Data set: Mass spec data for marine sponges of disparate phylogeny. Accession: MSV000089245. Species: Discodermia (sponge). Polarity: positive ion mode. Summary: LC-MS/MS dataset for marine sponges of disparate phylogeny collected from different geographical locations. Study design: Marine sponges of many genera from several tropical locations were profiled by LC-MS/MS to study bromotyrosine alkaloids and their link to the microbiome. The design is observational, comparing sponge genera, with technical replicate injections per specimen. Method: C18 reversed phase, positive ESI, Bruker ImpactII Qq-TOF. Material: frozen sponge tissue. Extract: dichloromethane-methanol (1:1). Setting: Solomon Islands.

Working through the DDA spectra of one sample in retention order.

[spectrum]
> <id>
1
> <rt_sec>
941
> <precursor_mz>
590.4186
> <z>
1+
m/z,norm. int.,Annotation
81.0705,58,C6H9+
83.0859,49,C6H11+
91.0540,35,
93.0701,40,C7H9+
95.0856,90,C7H11+
97.0648,34,
97.1016,37,
98.9846,51,H4O4P+
105.0702,27,
107.0855,40,
109.1015,66,C8H13+
111.1164,24,
119.0858,41,C9H11+
121.1017,37,
123.1171,36,
129.0542,128,C6H9O3+
133.1005,43,C10H13+
135.1165,30,
161.1325,27,
173.0211,26,
357.3531,35,
418.4042,34,
447.3829,64,C29H51O3+ (C2H10NO4P lost)
448.3879,24,
449.3993,1000,
450.4026,286,
451.4097,61,
588.4401,119,
590.4199,176,C31H61NO7P+ (precursor)
Call: C31H61NO7P+; most likely C31H60NO7P as [M+H]+. No structure assigned. Likely class: Glycerophospholipids. (p = 0.95)

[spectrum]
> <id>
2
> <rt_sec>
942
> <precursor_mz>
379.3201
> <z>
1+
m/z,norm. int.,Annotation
67.0550,42,C5H7+
71.0496,52,C4H7O+
79.0542,101,C6H7+
81.0700,170,C6H9+
83.0856,39,
89.0601,69,
91.0541,52,C7H7+
93.0701,148,C7H9+
95.0854,246,C7H11+
105.0695,42,C8H9+
107.0855,161,C8H11+
109.0648,171,C7H9O+
109.1014,157,C8H13+
111.0806,58,C7H11O+
119.0859,37,
121.1012,134,C9H13+
123.0802,138,C8H11O+
123.1166,105,C9H15+
135.1170,107,C10H15+
137.1321,48,C10H17+
149.1323,94,C11H17+
155.0694,56,C8H11O3+
157.1004,97,C12H13+
159.1168,41,C12H15+
163.1477,63,C12H19+
177.1632,33,
179.1429,1000,C12H19O+
180.1466,125,
193.1583,33,
197.1319,38,
211.1477,40,
233.2257,64,C17H29+ (C7H14O3 lost)
363.3045,85,
365.3214,69,
377.3057,874,
379.3195,141,C24H43O3+ (precursor)
Call: C24H43O3+; most likely C24H42O3 as [M+H]+. No structure assigned. (p = 0.96)

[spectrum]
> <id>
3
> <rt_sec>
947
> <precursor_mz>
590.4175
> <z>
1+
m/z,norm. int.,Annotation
67.0548,19,
69.0698,17,
79.0545,17,
81.0701,68,C6H9+
83.0857,51,C6H11+
85.1011,15,
91.0543,34,
93.0698,29,
95.0857,97,C7H11+
97.0652,31,
97.1012,45,C7H13+
98.9843,17,
105.0700,24,
107.0858,32,
109.1011,72,C8H13+
111.1168,18,
119.0854,46,C9H11+
121.1013,45,C9H13+
123.1165,27,
129.0544,159,C6H9O3+
133.1010,59,C10H13+
135.1171,26,
137.0959,12,
147.1167,29,
161.1326,19,
175.1477,13,
216.0630,25,
357.3525,43,
375.3625,15,
418.4047,39,
419.4079,12,
449.3990,1000,C29H53O3+ (C2H8NO4P lost)
450.4024,324,
451.4065,48,
588.4380,18,
590.4189,191,C31H61NO7P+ (precursor)
Call: The ion is C31H61NO7P+. Likely class: Glycerophospholipids. (p = 0.95)

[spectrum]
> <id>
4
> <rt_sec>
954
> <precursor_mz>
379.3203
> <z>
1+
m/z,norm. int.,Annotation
67.0548,242,C5H7+
69.0702,70,C5H9+
71.0494,246,C4H7O+
77.0389,66,C6H5+
79.0545,376,C6H7+
81.0702,734,C6H9+
83.0858,77,C6H11+
89.0597,394,
91.0545,220,C7H7+
93.0700,725,C7H9+
94.0742,69,
95.0856,1000,C7H11+
96.0889,62,
97.1014,68,C7H13+
105.0551,76,C4H9O3+
105.0695,104,C8H9+
107.0856,463,C8H11+
109.1012,600,C8H13+
111.0804,157,C7H11O+
119.0852,91,C9H11+
121.1010,546,C9H13+
122.1055,67,
123.1169,330,C9H15+
133.1011,83,C10H13+
135.1168,517,C10H15+
137.1323,175,C10H17+
149.1324,387,C11H17+
150.1361,61,
151.1476,95,C11H19+
163.1481,257,C12H19+
177.1637,157,C13H21+
233.2263,296,C17H29+ (C7H14O3 lost)
277.2526,64,C19H33O+ (C5H10O2 lost)
293.2470,77,C19H33O2+ (C5H10O lost)
345.3152,76,
379.3210,627,C24H43O3+ (precursor)
Call: Ion formula probably C24H43O3+. (p = 0.76)

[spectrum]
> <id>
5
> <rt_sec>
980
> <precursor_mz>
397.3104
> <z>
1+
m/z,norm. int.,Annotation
81.0699,37,C6H9+
83.0857,19,C6H11+
95.0856,95,C7H11+
105.0699,24,C8H9+
107.0854,35,C8H11+
109.1013,70,C8H13+
123.1171,32,C9H15+
131.0843,19,C10H11+
147.0815,28,
159.0804,23,C11H11O+
161.0957,88,C11H13O+
173.0960,22,C12H13O+
189.0909,408,C12H13O2+
190.0941,53,
191.1050,21,C12H15O2+
203.1063,86,C13H15O2+ (C14H26 lost)
217.1215,26,C14H17O2+ (C13H24 lost)
229.1226,28,
243.1371,33,C16H19O2+ (C11H22 lost)
285.1844,26,C19H25O2+ (C8H16 lost)
397.3105,1000,C27H41O2+ (precursor)
Call: The ion is C27H41O2+. Likely class: Steroids and steroid derivatives. (p = 0.99).
Structure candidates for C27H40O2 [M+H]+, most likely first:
  CC(C)CCCC(C)C1CCC2C3=C(CCC21C)C1(C)CCC(=O)CC1=CC3=O (in silico): 0.06
  CC(C)CCCC(C)C1CCC2C3=CC(=O)C4=CC(=O)CCC4(C)C3CCC21C (in silico): 0.04
  not listed: 0.90

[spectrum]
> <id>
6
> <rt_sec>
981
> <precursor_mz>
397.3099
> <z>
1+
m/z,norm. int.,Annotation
69.0704,19,
81.0703,38,C6H9+
83.0858,18,
93.0698,18,
95.0860,123,C7H11+
97.1013,15,
105.0700,33,C8H9+
107.0861,31,
109.1012,81,C8H13+
119.0850,19,
121.1017,20,
123.1168,32,C9H15+
133.0654,19,
133.1013,20,
143.0853,15,
145.1012,14,
147.0806,34,C10H11O+
149.0961,14,
159.0808,25,C11H11O+
161.0961,106,C11H13O+
162.0995,14,
173.0964,21,
175.0753,18,
175.1120,15,
177.0912,25,C11H13O2+
189.0911,525,C12H13O2+
190.0950,60,
191.1055,26,C12H15O2+
203.1069,103,
204.1104,15,
217.1223,26,C14H17O2+ (C13H24 lost)
229.1231,37,
243.1385,44,
285.1855,32,
379.2994,15,
397.3106,1000,C27H41O2+ (precursor)
Call: The ion is C27H41O2+. Likely class: Steroids and steroid derivatives. (p = 0.99).
Structure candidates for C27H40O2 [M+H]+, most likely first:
  CC(C)CCCC(C)C1CCC2C3=C(CCC21C)C1(C)CCC(=O)CC1=CC3=O (in silico): 0.06
  CC(C)CCCC(C)C1CCC2C3=CC(=O)C4=CC(=O)CCC4(C)C3CCC21C (in silico): 0.04
  not listed: 0.90

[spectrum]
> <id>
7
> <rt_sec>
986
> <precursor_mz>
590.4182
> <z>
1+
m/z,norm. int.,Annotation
81.0700,63,C6H9+
93.0701,50,C7H9+
95.0860,121,C7H11+
97.1013,37,
107.0861,43,
109.1015,73,C8H13+
119.0855,52,C9H11+
121.1014,45,C9H13+
129.0542,112,C6H9O3+
135.1163,35,
418.4059,35,
449.3990,1000,C29H53O3+ (C2H8NO4P lost)
450.4034,289,
451.4124,137,C29H55O3+ (C2H6NO4P lost)
590.4180,175,C31H61NO7P+ (precursor)
Call: The ion is C31H61NO7P+. Likely class: Glycerophospholipids. (p = 0.95)

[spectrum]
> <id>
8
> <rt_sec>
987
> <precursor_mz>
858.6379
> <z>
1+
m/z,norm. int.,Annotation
86.0969,24,
104.1071,406,C5H14NO+
105.1104,17,
124.9998,40,
168.0785,16,
184.0732,1000,C5H15NO4P+
185.0763,51,
564.4761,206,C38H62NO2+
565.4811,63,
856.7162,28,
858.6384,115,C51H89NO7P+ (precursor)
Call: Formula only (level 4): ion C51H89NO7P+; adduct uncertain.

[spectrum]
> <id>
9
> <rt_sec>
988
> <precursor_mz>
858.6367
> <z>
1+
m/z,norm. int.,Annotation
86.0966,30,
104.1072,396,C5H14NO+
105.1110,25,
124.9995,50,C2H6O4P+
184.0733,1000,C5H15NO4P+
185.0766,50,
564.4763,203,C38H62NO2+
565.4792,60,
566.4831,13,
856.7169,26,
858.6385,112,C51H89NO7P+ (precursor)
Call: Formula only (level 4): ion C51H89NO7P+; adduct uncertain.

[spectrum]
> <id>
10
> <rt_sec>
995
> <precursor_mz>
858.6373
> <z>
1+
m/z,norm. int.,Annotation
86.0965,30,
104.1071,423,C5H14NO+
105.1101,30,
124.9996,35,
168.0785,16,
184.0732,1000,C5H15NO4P+
185.0763,46,
564.4756,201,C38H62NO2+
565.4815,69,
566.4826,14,
856.7177,20,
858.6376,138,C51H89NO7P+ (precursor)
Call: The ion is best explained as C51H89NO7P+.

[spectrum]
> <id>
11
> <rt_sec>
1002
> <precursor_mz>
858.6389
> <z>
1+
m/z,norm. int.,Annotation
86.0970,32,
104.1072,413,C5H14NO+
105.1107,17,
124.9999,43,C2H6O4P+
168.0781,14,
184.0732,1000,C5H15NO4P+
185.0758,40,
564.4760,216,C38H62NO2+
565.4799,65,
566.4846,14,
856.7185,30,
858.6380,124,C51H89NO7P+ (precursor)
Call: Formula only (level 4): ion C51H89NO7P+; adduct uncertain.

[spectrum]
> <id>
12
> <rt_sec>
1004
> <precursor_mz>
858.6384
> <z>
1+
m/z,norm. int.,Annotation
86.0966,33,
104.1070,424,C5H14NO+
105.1102,17,
125.0000,45,C2H6O4P+
168.0785,17,
184.0732,1000,C5H15NO4P+
185.0766,52,
564.4761,211,C38H62NO2+
565.4799,61,
566.4839,11,
856.7187,27,
858.6382,131,C51H89NO7P+ (precursor)
Call: The ion is best explained as C51H89NO7P+.

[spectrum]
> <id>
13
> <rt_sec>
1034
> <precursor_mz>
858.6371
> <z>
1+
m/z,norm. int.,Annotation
86.0967,30,
104.1071,401,C5H14NO+
105.1101,24,
124.9999,41,C2H6O4P+
168.0788,17,
184.0732,1000,C5H15NO4P+
185.0767,54,
550.4612,13,
564.4764,218,C38H62NO2+
565.4802,78,
566.4858,12,
856.7189,31,
858.6375,136,C51H89NO7P+ (precursor)
Call: Precursor ion composition C51H89NO7P+; no structure assigned.

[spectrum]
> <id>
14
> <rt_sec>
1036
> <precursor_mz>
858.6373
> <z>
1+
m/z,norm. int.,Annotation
86.0966,29,
104.1072,376,C5H14NO+
105.1102,19,
124.9999,48,C2H6O4P+
168.0786,18,
184.0734,1000,C5H15NO4P+
185.0766,38,
550.4611,17,
564.4769,200,C38H62NO2+
565.4796,66,
566.4832,11,
856.7175,27,
858.6392,129,C51H89NO7P+ (precursor)
Call: Formula only (level 4): ion C51H89NO7P+; adduct uncertain.

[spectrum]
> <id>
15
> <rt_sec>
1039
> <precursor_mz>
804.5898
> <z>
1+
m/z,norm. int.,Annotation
86.0966,25,
104.1072,117,C5H14NO+
124.9999,36,
168.0789,16,
184.0732,1000,C5H15NO4P+
185.0764,52,
508.4135,57,C34H54NO2+
509.4179,12,
510.3931,27,
802.5767,26,
802.6305,12,
804.5910,132,C47H83NO7P+ (precursor)
Call: Level 4: C47H83NO7P+.

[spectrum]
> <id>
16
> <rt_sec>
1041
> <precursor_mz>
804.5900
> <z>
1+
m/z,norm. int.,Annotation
86.0969,28,
104.1073,118,C5H14NO+
124.9998,30,
168.0784,17,
184.0733,1000,C5H15NO4P+
185.0765,45,
508.4138,44,C34H54NO2+
509.4172,15,
510.3925,28,
802.5757,26,
804.5914,117,C47H83NO7P+ (precursor)
Call: Formula only (level 4): ion C47H83NO7P+; adduct uncertain.

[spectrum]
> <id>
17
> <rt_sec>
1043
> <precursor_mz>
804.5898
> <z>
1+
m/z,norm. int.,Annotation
86.0968,32,
104.1070,102,C5H14NO+
124.9996,35,
168.0785,16,
184.0732,1000,C5H15NO4P+
185.0764,54,
508.4128,49,C34H54NO2+
509.4170,12,
510.3929,30,
802.5762,23,
802.6324,10,
804.5920,121,C47H83NO7P+ (precursor)
Call: Precursor ion composition C47H83NO7P+; no structure assigned.

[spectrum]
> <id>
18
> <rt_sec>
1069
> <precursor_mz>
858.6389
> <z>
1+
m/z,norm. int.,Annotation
86.0969,31,
104.1072,445,C5H14NO+
105.1103,21,
124.9999,41,C2H6O4P+
168.0789,13,
184.0733,1000,C5H15NO4P+
185.0763,52,
186.0782,10,
550.4619,15,
564.4763,247,C38H62NO2+
565.4799,70,
566.4810,15,
856.7161,35,
858.6388,137,C51H89NO7P+ (precursor)
Call: Precursor ion composition C51H89NO7P+; no structure assigned.
